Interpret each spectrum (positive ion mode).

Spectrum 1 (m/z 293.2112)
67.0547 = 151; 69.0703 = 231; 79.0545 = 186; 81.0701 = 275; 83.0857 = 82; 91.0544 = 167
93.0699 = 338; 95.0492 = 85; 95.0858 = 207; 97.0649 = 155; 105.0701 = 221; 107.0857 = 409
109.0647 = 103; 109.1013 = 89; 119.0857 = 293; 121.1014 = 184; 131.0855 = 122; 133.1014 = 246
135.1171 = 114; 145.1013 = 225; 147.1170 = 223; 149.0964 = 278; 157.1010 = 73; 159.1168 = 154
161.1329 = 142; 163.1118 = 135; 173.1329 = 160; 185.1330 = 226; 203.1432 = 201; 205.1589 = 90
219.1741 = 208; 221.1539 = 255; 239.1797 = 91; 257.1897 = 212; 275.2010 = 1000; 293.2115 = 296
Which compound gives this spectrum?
C18H29O3+; most likely C18H28O3 as [M+H]+. No structure assigned. Retention time: 582 s.
Peak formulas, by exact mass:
  293.2115 precursor
  275.2010 C18H27O2+
  257.1897 C18H25O+
  239.1797 C18H23+
  221.1539 C14H21O2+
  219.1741 C15H23O+
  205.1589 C14H21O+
  203.1432 C14H19O+
  173.1329 C13H17+
  163.1118 C11H15O+
  161.1329 C12H17+
  159.1168 C12H15+
  157.1010 C12H13+
  149.0964 C10H13O+
  147.1170 C11H15+
  145.1013 C11H13+
  135.1171 C10H15+
  133.1014 C10H13+
  131.0855 C10H11+
  119.0857 C9H11+
  109.1013 C8H13+
  109.0647 C7H9O+
  107.0857 C8H11+
  105.0701 C8H9+
  97.0649 C6H9O+
  95.0858 C7H11+
  95.0492 C6H7O+
  93.0699 C7H9+
  91.0544 C7H7+
  83.0857 C6H11+
  81.0701 C6H9+
  79.0545 C6H7+
  69.0703 C5H9+
  67.0547 C5H7+

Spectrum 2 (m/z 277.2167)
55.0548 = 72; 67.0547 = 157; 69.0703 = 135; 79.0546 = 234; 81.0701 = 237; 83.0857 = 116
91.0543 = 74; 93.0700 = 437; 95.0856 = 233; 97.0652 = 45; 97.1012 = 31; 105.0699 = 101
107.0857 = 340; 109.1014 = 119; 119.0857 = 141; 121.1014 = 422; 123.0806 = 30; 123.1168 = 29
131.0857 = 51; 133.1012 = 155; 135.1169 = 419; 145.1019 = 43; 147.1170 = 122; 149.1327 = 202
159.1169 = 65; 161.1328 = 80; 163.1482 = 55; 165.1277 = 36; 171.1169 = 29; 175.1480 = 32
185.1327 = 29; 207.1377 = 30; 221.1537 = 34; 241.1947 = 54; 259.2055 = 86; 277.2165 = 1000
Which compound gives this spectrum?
Composition C18H29O2+; not identified further. Retention time: 582 s.
Peak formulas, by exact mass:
  277.2165 precursor
  259.2055 C18H27O+
  241.1947 C18H25+
  221.1537 C14H21O2+
  207.1377 C13H19O2+
  175.1480 C13H19+
  165.1277 C11H17O+
  163.1482 C12H19+
  161.1328 C12H17+
  159.1169 C12H15+
  149.1327 C11H17+
  147.1170 C11H15+
  145.1019 C11H13+
  135.1169 C10H15+
  133.1012 C10H13+
  131.0857 C10H11+
  123.1168 C9H15+
  123.0806 C8H11O+
  119.0857 C9H11+
  109.1014 C8H13+
  107.0857 C8H11+
  105.0699 C8H9+
  97.1012 C7H13+
  97.0652 C6H9O+
  95.0856 C7H11+
  93.0700 C7H9+
  91.0543 C7H7+
  83.0857 C6H11+
  81.0701 C6H9+
  79.0546 C6H7+
  69.0703 C5H9+
  67.0547 C5H7+
  55.0548 C4H7+

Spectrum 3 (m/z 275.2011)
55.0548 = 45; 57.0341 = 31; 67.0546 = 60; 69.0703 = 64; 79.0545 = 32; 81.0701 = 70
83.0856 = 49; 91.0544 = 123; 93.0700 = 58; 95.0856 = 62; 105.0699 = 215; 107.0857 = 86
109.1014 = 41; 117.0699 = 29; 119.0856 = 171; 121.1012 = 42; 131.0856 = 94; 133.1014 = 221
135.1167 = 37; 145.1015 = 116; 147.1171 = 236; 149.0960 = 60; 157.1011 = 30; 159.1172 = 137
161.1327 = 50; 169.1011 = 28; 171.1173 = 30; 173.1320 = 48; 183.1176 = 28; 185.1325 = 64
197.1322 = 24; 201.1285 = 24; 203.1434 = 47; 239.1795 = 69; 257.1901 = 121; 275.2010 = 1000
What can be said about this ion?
Composition C18H27O2+; not identified further. Likely class: Fatty Acyls. Retention time: 583 s.
Peak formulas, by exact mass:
  275.2010 precursor
  257.1901 C18H25O+
  239.1795 C18H23+
  203.1434 C14H19O+
  201.1285 C14H17O+
  197.1322 C15H17+
  185.1325 C14H17+
  173.1320 C13H17+
  171.1173 C13H15+
  161.1327 C12H17+
  159.1172 C12H15+
  157.1011 C12H13+
  149.0960 C10H13O+
  147.1171 C11H15+
  145.1015 C11H13+
  135.1167 C10H15+
  133.1014 C10H13+
  131.0856 C10H11+
  119.0856 C9H11+
  117.0699 C9H9+
  109.1014 C8H13+
  107.0857 C8H11+
  105.0699 C8H9+
  95.0856 C7H11+
  93.0700 C7H9+
  91.0544 C7H7+
  83.0856 C6H11+
  81.0701 C6H9+
  79.0545 C6H7+
  69.0703 C5H9+
  67.0546 C5H7+
  57.0341 C3H5O+
  55.0548 C4H7+

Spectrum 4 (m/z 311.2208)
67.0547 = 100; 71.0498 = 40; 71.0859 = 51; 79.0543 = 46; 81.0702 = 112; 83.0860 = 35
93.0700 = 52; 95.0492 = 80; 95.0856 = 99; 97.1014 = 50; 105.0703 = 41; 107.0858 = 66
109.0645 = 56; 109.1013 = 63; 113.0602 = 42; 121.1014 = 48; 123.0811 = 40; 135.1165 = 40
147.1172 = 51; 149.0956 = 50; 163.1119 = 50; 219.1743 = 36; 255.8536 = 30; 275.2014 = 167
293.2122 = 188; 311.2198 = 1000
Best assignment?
No confident match or formula. Retention time: 586 s.

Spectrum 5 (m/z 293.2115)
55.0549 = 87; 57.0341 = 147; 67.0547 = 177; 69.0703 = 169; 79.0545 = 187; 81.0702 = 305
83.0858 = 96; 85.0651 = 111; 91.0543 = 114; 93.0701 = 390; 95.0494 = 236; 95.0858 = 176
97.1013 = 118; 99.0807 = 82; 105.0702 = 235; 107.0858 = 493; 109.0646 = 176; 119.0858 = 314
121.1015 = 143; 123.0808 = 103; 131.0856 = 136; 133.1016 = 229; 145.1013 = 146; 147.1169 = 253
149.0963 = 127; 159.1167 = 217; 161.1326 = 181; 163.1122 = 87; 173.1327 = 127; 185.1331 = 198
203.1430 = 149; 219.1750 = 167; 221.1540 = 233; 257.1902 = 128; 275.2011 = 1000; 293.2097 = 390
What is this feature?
Composition C18H29O3+; not identified further. Retention time: 587 s.
Peak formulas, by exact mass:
  293.2097 precursor
  275.2011 C18H27O2+
  257.1902 C18H25O+
  221.1540 C14H21O2+
  219.1750 C15H23O+
  203.1430 C14H19O+
  173.1327 C13H17+
  163.1122 C11H15O+
  161.1326 C12H17+
  159.1167 C12H15+
  149.0963 C10H13O+
  147.1169 C11H15+
  145.1013 C11H13+
  133.1016 C10H13+
  131.0856 C10H11+
  123.0808 C8H11O+
  119.0858 C9H11+
  109.0646 C7H9O+
  107.0858 C8H11+
  105.0702 C8H9+
  99.0807 C6H11O+
  97.1013 C7H13+
  95.0858 C7H11+
  95.0494 C6H7O+
  93.0701 C7H9+
  91.0543 C7H7+
  85.0651 C5H9O+
  83.0858 C6H11+
  81.0702 C6H9+
  79.0545 C6H7+
  69.0703 C5H9+
  67.0547 C5H7+
  57.0341 C3H5O+
  55.0549 C4H7+

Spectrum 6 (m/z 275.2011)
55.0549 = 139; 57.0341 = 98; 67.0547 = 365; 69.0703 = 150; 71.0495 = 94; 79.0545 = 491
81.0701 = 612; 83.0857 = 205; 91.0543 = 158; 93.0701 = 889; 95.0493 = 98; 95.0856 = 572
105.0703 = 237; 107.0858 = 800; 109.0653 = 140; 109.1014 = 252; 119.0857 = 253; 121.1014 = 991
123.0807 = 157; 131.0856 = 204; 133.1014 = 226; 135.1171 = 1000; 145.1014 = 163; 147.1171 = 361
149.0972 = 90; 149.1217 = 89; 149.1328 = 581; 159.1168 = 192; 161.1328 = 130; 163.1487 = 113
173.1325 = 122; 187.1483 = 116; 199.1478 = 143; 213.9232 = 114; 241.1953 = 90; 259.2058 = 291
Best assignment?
Composition C18H27O2+; not identified further. Likely class: Fatty Acyls. Co-elutes with scan 4, which gives this ion as a fragment: possibly formed in the source. Retention time: 589 s.
Peak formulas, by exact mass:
  199.1478 C15H19+
  187.1483 C14H19+
  173.1325 C13H17+
  163.1487 C12H19+
  161.1328 C12H17+
  159.1168 C12H15+
  149.1328 C11H17+
  149.0972 C10H13O+
  147.1171 C11H15+
  145.1014 C11H13+
  135.1171 C10H15+
  133.1014 C10H13+
  131.0856 C10H11+
  123.0807 C8H11O+
  119.0857 C9H11+
  109.1014 C8H13+
  109.0653 C7H9O+
  107.0858 C8H11+
  105.0703 C8H9+
  95.0856 C7H11+
  95.0493 C6H7O+
  93.0701 C7H9+
  91.0543 C7H7+
  83.0857 C6H11+
  81.0701 C6H9+
  79.0545 C6H7+
  71.0495 C4H7O+
  69.0703 C5H9+
  67.0547 C5H7+
  57.0341 C3H5O+
  55.0549 C4H7+

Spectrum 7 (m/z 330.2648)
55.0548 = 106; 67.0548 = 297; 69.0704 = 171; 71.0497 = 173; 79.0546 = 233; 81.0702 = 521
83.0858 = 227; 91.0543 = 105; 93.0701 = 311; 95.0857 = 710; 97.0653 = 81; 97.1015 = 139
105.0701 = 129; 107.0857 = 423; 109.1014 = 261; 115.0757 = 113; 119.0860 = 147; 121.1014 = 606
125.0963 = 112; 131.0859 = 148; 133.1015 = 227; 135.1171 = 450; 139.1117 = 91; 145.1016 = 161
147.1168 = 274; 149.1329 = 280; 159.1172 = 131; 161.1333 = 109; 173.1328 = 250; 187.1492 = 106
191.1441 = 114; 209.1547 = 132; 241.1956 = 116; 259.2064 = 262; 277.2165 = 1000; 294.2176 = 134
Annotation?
C18H36NO4+; most likely C18H32O4 as [M+NH4]+. No structure assigned. Likely class: Fatty Acyls. Retention time: 591 s.
Peak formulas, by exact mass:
  277.2165 C18H29O2+
  259.2064 C18H27O+
  241.1956 C18H25+
  173.1328 C13H17+
  161.1333 C12H17+
  159.1172 C12H15+
  149.1329 C11H17+
  147.1168 C11H15+
  145.1016 C11H13+
  139.1117 C9H15O+
  135.1171 C10H15+
  133.1015 C10H13+
  131.0859 C10H11+
  125.0963 C8H13O+
  119.0860 C9H11+
  115.0757 C6H11O2+
  109.1014 C8H13+
  107.0857 C8H11+
  105.0701 C8H9+
  97.1015 C7H13+
  97.0653 C6H9O+
  95.0857 C7H11+
  93.0701 C7H9+
  91.0543 C7H7+
  83.0858 C6H11+
  81.0702 C6H9+
  79.0546 C6H7+
  71.0497 C4H7O+
  69.0704 C5H9+
  67.0548 C5H7+
  55.0548 C4H7+

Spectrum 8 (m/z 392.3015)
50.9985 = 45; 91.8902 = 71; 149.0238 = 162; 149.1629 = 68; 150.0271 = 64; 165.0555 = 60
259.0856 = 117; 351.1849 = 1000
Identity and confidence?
Not annotated. Retention time: 592 s.

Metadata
Acquired on: Q Exactive
Material: Lettuce
Method: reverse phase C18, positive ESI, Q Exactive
Extract: methanol-water 4:1
Study: Burger ingredients common human diet
Keywords: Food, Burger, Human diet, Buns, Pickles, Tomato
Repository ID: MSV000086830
